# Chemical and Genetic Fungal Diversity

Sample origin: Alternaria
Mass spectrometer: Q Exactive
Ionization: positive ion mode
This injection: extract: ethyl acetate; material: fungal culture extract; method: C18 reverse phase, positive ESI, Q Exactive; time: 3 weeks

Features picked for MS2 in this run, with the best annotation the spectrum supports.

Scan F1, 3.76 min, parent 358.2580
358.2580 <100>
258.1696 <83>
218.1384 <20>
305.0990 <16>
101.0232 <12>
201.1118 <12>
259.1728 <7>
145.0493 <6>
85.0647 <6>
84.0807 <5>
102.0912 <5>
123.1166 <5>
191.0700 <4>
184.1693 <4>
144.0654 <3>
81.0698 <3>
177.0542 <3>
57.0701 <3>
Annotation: C19H36NO5+; most likely C19H35NO5 as [M+H]+. No structure assigned.
Peak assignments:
- 84.0807: C5H10N+
- 85.0647: C5H9O+
- 101.0232: C4H5O3+
- 102.0912: C5H12NO+
- 123.1166: C9H15+
- 144.0654: C6H10NO3+
- 145.0493: C6H9O4+
- 184.1693: C11H22NO+ loss of C8H14O4
- 191.0700: C11H11O3+ loss of C8H25NO2
- 201.1118: C10H17O4+ loss of C9H19NO
- 218.1384: C10H20NO4+ loss of C9H16O
- 258.1696: C13H24NO4+ loss of C6H12O
- 358.2580: C19H36NO5+ precursor
Ranked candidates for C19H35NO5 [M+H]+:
- 20% CCCCOC(=O)CCC(=O)OCCN1C(C)(C)CC(O)CC1(C)C (in silico)
- 3% CC(C)COC(=O)CCC(=O)OCCN1C(C)(C)CC(O)CC1(C)C (in silico)
- 77% not listed

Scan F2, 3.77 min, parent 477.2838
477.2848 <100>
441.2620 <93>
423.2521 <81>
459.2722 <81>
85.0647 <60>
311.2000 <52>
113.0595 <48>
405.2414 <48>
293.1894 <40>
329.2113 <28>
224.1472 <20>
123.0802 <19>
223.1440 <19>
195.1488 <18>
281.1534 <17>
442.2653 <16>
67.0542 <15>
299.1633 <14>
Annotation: Ion formula C27H41O7+; adduct and structure open.
Peak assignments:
- 67.0542: C5H7+
- 85.0647: C5H9O+
- 113.0595: C6H9O2+
- 123.0802: C8H11O+
- 299.1633: C19H23O3+ loss of C8H18O4
- 311.2000: C21H27O2+ loss of C6H14O5
- 329.2113: C21H29O3+ loss of C6H12O4
- 405.2414: C27H33O3+ loss of H8O4
- 423.2521: C27H35O4+ loss of 3 H2O
- 441.2620: C27H37O5+ loss of 2 H2O
- 459.2722: C27H39O6+ loss of H2O
- 477.2848: C27H41O7+ precursor

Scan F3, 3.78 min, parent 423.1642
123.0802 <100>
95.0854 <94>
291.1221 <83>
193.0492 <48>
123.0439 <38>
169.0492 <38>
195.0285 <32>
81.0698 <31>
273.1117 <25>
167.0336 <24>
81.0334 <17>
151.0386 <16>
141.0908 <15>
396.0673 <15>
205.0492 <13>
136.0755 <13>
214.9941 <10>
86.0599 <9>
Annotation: C21H27O9+; most likely C21H26O9 as [M+H]+. No structure assigned.
Peak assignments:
- 81.0334: C5H5O+
- 81.0698: C6H9+
- 95.0854: C7H11+
- 123.0439: C7H7O2+
- 123.0802: C8H11O+
- 141.0908: C8H13O2+
- 151.0386: C8H7O3+
- 167.0336: C8H7O4+
- 169.0492: C8H9O4+
- 193.0492: C10H9O4+
- 195.0285: C9H7O5+
- 205.0492: C11H9O4+
- 273.1117: C16H17O4+ loss of C5H10O5
- 291.1221: C16H19O5+ loss of C5H8O4

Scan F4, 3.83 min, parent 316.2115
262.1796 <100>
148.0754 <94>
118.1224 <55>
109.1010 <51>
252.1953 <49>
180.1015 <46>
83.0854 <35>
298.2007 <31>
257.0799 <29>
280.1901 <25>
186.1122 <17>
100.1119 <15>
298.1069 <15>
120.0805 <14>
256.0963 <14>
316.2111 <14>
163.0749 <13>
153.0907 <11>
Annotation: C16H30NO5+; most likely C16H29NO5 as [M+H]+. No structure assigned.
Peak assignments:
- 83.0854: C6H11+
- 100.1119: C6H14N+
- 109.1010: C8H13+
- 118.1224: C6H16NO+ loss of C10H14O4
- 120.0805: C8H10N+ loss of C8H20O5
- 148.0754: C9H10NO+ loss of C7H20O4
- 153.0907: C9H13O2+ loss of C7H17NO3
- 163.0749: C10H11O2+ loss of C6H19NO3
- 186.1122: C9H16NO3+ loss of C7H14O2
- 252.1953: C15H26NO2+ loss of CH2O2 + H2O
- 262.1796: C16H24NO2+ loss of 3 H2O
- 280.1901: C16H26NO3+ loss of 2 H2O
- 298.2007: C16H28NO4+ loss of H2O
- 316.2111: C16H30NO5+ precursor

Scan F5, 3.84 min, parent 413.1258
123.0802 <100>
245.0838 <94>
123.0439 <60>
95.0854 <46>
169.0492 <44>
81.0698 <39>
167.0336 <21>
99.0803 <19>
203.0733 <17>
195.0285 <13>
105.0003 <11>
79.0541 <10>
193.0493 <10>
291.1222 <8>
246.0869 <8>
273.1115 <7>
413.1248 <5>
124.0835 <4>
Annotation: C19H25O8S+; most likely C19H24O8S as [M+H]+. No structure assigned.
Peak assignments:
- 79.0541: C6H7+
- 81.0698: C6H9+
- 95.0854: C7H11+
- 99.0803: C6H11O+
- 105.0003: C3H5O2S+
- 123.0439: C7H7O2+
- 123.0802: C8H11O+
- 167.0336: C8H7O4+
- 169.0492: C8H9O4+
- 193.0493: C10H9O4+
- 195.0285: C9H7O5+
- 203.0733: C9H15O3S+
- 245.0838: C11H17O4S+ loss of C8H8O4
- 273.1115: C16H17O4+ loss of C3H8O4S
- 291.1222: C16H19O5+ loss of C3H6O3S
- 413.1248: C19H25O8S+ precursor
Ranked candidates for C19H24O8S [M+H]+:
- 24% Sumalarin C, CC1CCCC(SCC(O)C(=O)O)CC(=O)c2c(O)cc(O)cc2CC(=O)O1
- 76% not listed

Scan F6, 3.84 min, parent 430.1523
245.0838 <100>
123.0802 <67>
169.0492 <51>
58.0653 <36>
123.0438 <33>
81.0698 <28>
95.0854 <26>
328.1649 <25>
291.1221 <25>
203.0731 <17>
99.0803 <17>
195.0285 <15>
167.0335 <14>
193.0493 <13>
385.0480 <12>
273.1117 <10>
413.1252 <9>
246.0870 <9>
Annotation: Ion formula C19H28NO8S+; adduct and structure open.
Peak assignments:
- 81.0698: C6H9+
- 95.0854: C7H11+
- 99.0803: C6H11O+
- 123.0438: C7H7O2+
- 123.0802: C8H11O+
- 167.0335: C8H7O4+
- 169.0492: C8H9O4+
- 193.0493: C10H9O4+
- 195.0285: C9H7O5+
- 203.0731: C9H15O3S+
- 245.0838: C11H17O4S+ loss of C8H11NO4
- 273.1117: C16H17O4+ loss of C3H11NO4S
- 291.1221: C16H19O5+ loss of C3H9NO3S
- 413.1252: C19H25O8S+ loss of NH3

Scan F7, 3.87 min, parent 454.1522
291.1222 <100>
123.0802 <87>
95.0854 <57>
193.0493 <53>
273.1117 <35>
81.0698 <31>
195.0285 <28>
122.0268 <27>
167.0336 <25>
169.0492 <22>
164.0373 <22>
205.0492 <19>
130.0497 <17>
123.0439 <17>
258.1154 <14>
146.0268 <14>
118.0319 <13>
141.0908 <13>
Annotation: C21H28NO8S+; most likely C21H27NO8S as [M+H]+. No structure assigned. Class: Carboxylic acids and derivatives.
Peak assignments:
- 81.0698: C6H9+
- 95.0854: C7H11+
- 118.0319: C4H8NOS+
- 122.0268: C3H8NO2S+
- 123.0439: C7H7O2+
- 123.0802: C8H11O+
- 130.0497: C5H8NO3+
- 141.0908: C8H13O2+
- 146.0268: C5H8NO2S+
- 164.0373: C5H10NO3S+
- 167.0336: C8H7O4+
- 169.0492: C8H9O4+
- 193.0493: C10H9O4+
- 195.0285: C9H7O5+
- 205.0492: C11H9O4+
- 258.1154: C12H20NO3S+ loss of C9H8O5
- 273.1117: C16H17O4+ loss of C5H11NO4S
- 291.1222: C16H19O5+ loss of C5H9NO3S
Ranked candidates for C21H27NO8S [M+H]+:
- 20% CC(=O)NC(CSC1CCCC(C)OC(=O)Cc2cc(O)cc(O)c2C(=O)C1)C(=O)O (in silico)
- 80% not listed

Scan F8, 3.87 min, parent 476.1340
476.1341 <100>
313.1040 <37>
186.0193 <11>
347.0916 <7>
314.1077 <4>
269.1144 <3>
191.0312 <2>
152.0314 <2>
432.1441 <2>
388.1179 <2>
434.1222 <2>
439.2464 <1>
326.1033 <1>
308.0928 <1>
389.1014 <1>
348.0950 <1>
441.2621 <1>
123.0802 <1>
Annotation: C21H27NNaO8S+; most likely C21H27NO8S as [M+Na]+. No structure assigned.
Peak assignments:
- 152.0314: C5H7NNaO3+
- 186.0193: C5H9NNaO3S+
- 191.0312: C8H8NaO4+
- 269.1144: C15H18NaO3+
- 313.1040: C16H18NaO5+ loss of C5H9NO3S
- 347.0916: C16H20NaO5S+ loss of C5H7NO3
- 388.1179: C18H23NNaO5S+ loss of C3H4O3
- 432.1441: C20H27NNaO6S+ loss of CO2
- 434.1222: C19H25NNaO7S+ loss of C2H2O
- 476.1341: C21H27NNaO8S+ precursor
Ranked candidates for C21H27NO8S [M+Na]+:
- 16% CC(=O)NC(CSC1CCCC(C)OC(=O)Cc2cc(O)cc(O)c2C(=O)C1)C(=O)O (in silico)
- 84% not listed

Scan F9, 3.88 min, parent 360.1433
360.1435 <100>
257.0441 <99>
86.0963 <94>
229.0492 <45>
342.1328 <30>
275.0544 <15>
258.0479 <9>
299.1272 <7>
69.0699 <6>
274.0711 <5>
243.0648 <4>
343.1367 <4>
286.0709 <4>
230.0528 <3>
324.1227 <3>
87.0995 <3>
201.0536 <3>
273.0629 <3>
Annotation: Ion formula C19H22NO6+; adduct and structure open.
Peak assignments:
- 69.0699: C5H9+
- 86.0963: C5H12N+
- 229.0492: C13H9O4+ loss of C6H13NO2
- 243.0648: C14H11O4+ loss of C5H11NO2
- 257.0441: C14H9O5+ loss of C5H13NO
- 274.0711: C14H12NO5+ loss of C5H10O
- 275.0544: C14H11O6+ loss of C5H11N
- 286.0709: C15H12NO5+ loss of C4H10O
- 299.1272: C18H19O4+ loss of CH3NO2
- 342.1328: C19H20NO5+ loss of H2O
- 360.1435: C19H22NO6+ precursor

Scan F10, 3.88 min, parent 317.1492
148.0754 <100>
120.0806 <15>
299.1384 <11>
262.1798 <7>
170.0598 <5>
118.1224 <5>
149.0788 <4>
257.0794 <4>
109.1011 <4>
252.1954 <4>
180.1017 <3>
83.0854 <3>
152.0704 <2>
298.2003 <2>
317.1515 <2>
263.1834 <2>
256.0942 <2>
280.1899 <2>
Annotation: Best ion formula, uncertain: C17H21N2O4+.
Peak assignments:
- 120.0806: C8H10N+ loss of C9H11NO4
- 148.0754: C9H10NO+ loss of C8H11NO3
- 170.0598: C11H8NO+ loss of C6H13NO3
- 257.0794: C15H13O4+ loss of C2H8N2
- 299.1384: C17H19N2O3+ loss of H2O
- 317.1515: C17H21N2O4+ precursor

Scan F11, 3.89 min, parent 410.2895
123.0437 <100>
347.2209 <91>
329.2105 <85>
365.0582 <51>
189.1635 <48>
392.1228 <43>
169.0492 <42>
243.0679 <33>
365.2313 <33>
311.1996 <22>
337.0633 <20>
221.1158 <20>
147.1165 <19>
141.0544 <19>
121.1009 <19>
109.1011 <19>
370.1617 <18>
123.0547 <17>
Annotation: C23H40NO5+; most likely C23H36O5 as [M+NH4]+. No structure assigned.
Peak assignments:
- 109.1011: C8H13+
- 123.0437: C7H7O2+
- 141.0544: C7H9O3+
- 147.1165: C11H15+
- 169.0492: C8H9O4+
- 189.1635: C14H21+
- 221.1158: C13H17O3+ loss of C10H23NO2
- 311.1996: C21H27O2+ loss of C2H13NO3
- 329.2105: C21H29O3+ loss of C2H11NO2
- 347.2209: C21H31O4+ loss of C2H9NO
- 365.2313: C21H33O5+ loss of C2H7N

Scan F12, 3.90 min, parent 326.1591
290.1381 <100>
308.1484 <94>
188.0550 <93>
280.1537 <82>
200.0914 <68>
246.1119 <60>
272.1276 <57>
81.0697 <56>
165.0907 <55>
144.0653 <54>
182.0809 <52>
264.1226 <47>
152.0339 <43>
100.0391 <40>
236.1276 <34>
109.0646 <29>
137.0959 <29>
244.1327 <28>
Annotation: C16H24NO6+; most likely C16H23NO6 as [M+H]+. No structure assigned.
Peak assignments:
- 81.0697: C6H9+
- 100.0391: C4H6NO2+
- 109.0646: C7H9O+
- 137.0959: C9H13O+ loss of C7H11NO5
- 144.0653: C6H10NO3+ loss of C10H14O3
- 152.0339: C7H6NO3+ loss of C9H18O3
- 165.0907: C10H13O2+ loss of C6H11NO4
- 182.0809: C9H12NO3+ loss of C7H12O3
- 188.0550: C7H10NO5+ loss of C9H14O
- 200.0914: C9H14NO4+ loss of C7H10O2
- 236.1276: C13H18NO3+ loss of C3H6O3
- 244.1327: C15H18NO2+ loss of CH6O4
- 246.1119: C14H16NO3+ loss of C2H8O3
- 264.1226: C14H18NO4+ loss of C2H6O2
- 272.1276: C16H18NO3+ loss of 3 H2O
- 280.1537: C15H22NO4+ loss of CH2O2
- 290.1381: C16H20NO4+ loss of 2 H2O
- 308.1484: C16H22NO5+ loss of H2O

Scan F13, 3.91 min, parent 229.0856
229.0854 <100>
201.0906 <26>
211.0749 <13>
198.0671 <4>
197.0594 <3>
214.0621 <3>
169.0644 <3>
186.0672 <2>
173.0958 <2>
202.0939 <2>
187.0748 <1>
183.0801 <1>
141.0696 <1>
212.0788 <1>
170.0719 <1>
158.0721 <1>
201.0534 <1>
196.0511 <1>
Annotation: Ion formula C14H13O3+; adduct and structure open.
Peak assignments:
- 141.0696: C11H9+ loss of C3H4O3
- 169.0644: C12H9O+ loss of C2H4O2
- 173.0958: C12H13O+ loss of C2O2
- 183.0801: C13H11O+ loss of CH2O2
- 187.0748: C12H11O2+ loss of C2H2O
- 197.0594: C13H9O2+ loss of CH4O
- 198.0671: C13H10O2+•
- 201.0906: C13H13O2+ loss of CO
- 211.0749: C14H11O2+ loss of H2O
- 214.0621: C13H10O3+•
- 229.0854: C14H13O3+ precursor

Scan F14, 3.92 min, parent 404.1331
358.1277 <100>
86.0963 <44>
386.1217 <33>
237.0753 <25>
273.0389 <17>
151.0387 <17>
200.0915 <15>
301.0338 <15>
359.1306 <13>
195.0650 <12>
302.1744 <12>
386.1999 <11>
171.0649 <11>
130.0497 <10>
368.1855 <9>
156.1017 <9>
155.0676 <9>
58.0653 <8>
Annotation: C20H22NO8+; most likely C20H21NO8 as [M+H]+. No structure assigned.
Peak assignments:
- 58.0653: C3H8N+
- 86.0963: C5H12N+
- 130.0497: C5H8NO3+
- 151.0387: C8H7O3+
- 156.1017: C8H14NO2+
- 171.0649: C8H11O4+
- 195.0650: C10H11O4+
- 200.0915: C9H14NO4+
- 237.0753: C12H13O5+ loss of C8H9NO3
- 273.0389: C14H9O6+ loss of C6H13NO2
- 301.0338: C15H9O7+ loss of C5H13NO
- 358.1277: C19H20NO6+ loss of CH2O2
- 386.1217: C20H20NO7+ loss of H2O

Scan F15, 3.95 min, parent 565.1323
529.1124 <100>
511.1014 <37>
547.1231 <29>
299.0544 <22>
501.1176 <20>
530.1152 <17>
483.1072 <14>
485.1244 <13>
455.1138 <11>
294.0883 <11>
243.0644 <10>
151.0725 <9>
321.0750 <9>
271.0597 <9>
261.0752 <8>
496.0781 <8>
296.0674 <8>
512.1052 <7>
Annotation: C29H25O12+; most likely C29H24O12 as [M+H]+. No structure assigned.
Peak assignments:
- 243.0644: C14H11O4+
- 261.0752: C14H13O5+
- 271.0597: C15H11O5+
- 294.0883: C18H14O4+•
- 299.0544: C16H11O6+
- 321.0750: C19H13O5+
- 483.1072: C28H19O8+ loss of CH6O4
- 501.1176: C28H21O9+ loss of CH2O2 + H2O
- 511.1014: C29H19O9+ loss of 3 H2O
- 529.1124: C29H21O10+ loss of 2 H2O
- 547.1231: C29H23O11+ loss of H2O

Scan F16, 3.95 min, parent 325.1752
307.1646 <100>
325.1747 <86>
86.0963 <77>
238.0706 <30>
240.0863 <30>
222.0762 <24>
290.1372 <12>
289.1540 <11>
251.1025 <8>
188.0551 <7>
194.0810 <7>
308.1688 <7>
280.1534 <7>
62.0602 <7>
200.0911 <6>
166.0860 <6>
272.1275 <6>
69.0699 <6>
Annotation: C16H25N2O5+; most likely C16H24N2O5 as [M+H]+. No structure assigned.
Peak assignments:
- 62.0602: C2H8NO+
- 69.0699: C5H9+
- 86.0963: C5H12N+
- 166.0860: C9H12NO2+ loss of C7H13NO3
- 188.0551: C7H10NO5+ loss of C9H15N
- 194.0810: C10H12NO3+ loss of C6H13NO2
- 200.0911: C9H14NO4+ loss of C7H11NO
- 222.0762: C11H12NO4+ loss of C5H13NO
- 238.0706: C11H12NO5+ loss of C5H13N
- 240.0863: C11H14NO5+ loss of C5H11N
- 251.1025: C12H15N2O4+ loss of C4H10O
- 272.1275: C16H18NO3+ loss of 2 H2O + NH3
- 280.1534: C15H22NO4+ loss of CH3NO
- 289.1540: C16H21N2O3+ loss of 2 H2O
- 290.1372: C16H20NO4+ loss of H2O + NH3
- 307.1646: C16H23N2O4+ loss of H2O
- 325.1747: C16H25N2O5+ precursor

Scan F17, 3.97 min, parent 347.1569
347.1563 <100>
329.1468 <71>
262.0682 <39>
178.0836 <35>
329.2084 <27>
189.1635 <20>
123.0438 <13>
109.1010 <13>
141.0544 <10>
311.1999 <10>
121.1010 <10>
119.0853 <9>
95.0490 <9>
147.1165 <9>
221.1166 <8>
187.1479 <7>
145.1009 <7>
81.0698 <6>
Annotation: Ion formula C16H24N2NaO5+; adduct and structure open. This ion alone may not settle the call.
Peak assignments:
- 81.0698: C6H9+
- 95.0490: C6H7O+
- 109.1010: C8H13+
- 119.0853: C9H11+
- 123.0438: C7H7O2+
- 141.0544: C7H9O3+
- 145.1009: C11H13+
- 147.1165: C11H15+
- 178.0836: C8H13NNaO2+ loss of C8H11NO3
- 187.1479: C14H19+ loss of C2H5N2NaO5
- 189.1635: C14H21+ loss of C2H3N2NaO5
- 221.1166: C13H17O3+ loss of C3H7N2NaO2
- 262.0682: C11H13NNaO5+ loss of C5H11N
- 329.1468: C16H22N2NaO4+ loss of H2O
- 347.1563: C16H24N2NaO5+ precursor

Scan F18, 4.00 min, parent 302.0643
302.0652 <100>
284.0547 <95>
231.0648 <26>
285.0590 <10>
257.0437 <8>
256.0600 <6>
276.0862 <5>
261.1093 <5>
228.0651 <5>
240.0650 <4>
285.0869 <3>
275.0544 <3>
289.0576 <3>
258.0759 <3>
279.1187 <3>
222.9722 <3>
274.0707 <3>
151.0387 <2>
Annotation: C15H12NO6+; most likely C15H11NO6 as [M+H]+. No structure assigned.
Peak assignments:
- 228.0651: C13H10NO3+ loss of C2H2O3
- 231.0648: C13H11O4+ loss of C2HNO2
- 256.0600: C14H10NO4+ loss of CH2O2
- 257.0437: C14H9O5+ loss of CH3NO
- 284.0547: C15H10NO5+ loss of H2O
- 302.0652: C15H12NO6+ precursor

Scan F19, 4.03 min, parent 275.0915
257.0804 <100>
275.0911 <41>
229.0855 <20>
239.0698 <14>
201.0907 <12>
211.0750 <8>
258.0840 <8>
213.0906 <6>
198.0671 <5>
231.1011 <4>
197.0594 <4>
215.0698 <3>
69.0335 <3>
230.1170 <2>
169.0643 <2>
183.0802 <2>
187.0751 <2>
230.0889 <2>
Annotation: Ion formula C15H15O5+; adduct and structure open.
Peak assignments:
- 201.0907: C13H13O2+ loss of C2H2O3
- 211.0750: C14H11O2+ loss of CH2O2 + H2O
- 213.0906: C14H13O2+ loss of CH2O3
- 229.0855: C14H13O3+ loss of CH2O2
- 231.1011: C14H15O3+ loss of CO2
- 239.0698: C15H11O3+ loss of 2 H2O
- 257.0804: C15H13O4+ loss of H2O
- 275.0911: C15H15O5+ precursor

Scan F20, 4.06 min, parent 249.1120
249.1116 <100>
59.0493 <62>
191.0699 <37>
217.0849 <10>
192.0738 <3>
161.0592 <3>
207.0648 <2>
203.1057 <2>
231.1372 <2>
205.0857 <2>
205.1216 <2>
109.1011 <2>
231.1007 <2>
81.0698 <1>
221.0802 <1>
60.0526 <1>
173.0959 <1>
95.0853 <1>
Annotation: Ion formula C14H17O4+; adduct and structure open.
Peak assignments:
- 59.0493: C3H7O+ loss of C11H10O3
- 161.0592: C10H9O2+ loss of C4H8O2
- 191.0699: C11H11O3+ loss of C3H6O
- 217.0849: C13H13O3+ loss of CH4O
- 249.1116: C14H17O4+ precursor
